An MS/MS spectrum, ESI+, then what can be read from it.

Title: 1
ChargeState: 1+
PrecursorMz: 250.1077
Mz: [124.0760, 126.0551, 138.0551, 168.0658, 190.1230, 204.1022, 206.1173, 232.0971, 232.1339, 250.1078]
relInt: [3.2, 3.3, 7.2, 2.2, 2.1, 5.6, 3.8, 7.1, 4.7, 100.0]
label: ["C7H10NO+", "C6H8NO2+", "C7H8NO2+", "C8H10NO3+ (C5H6O lost)", null, "C12H14NO2+ (CH2O2 lost)", "C12H16NO2+ (CO2 lost)", "C13H14NO3+ (H2O lost)", null, "precursor"]
-> The ion is C13H16NO4+. Estimated probability 0.99. Retention 45 s.

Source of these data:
Source given for the study: environmental samples
MS platform: Q Exactive
Material: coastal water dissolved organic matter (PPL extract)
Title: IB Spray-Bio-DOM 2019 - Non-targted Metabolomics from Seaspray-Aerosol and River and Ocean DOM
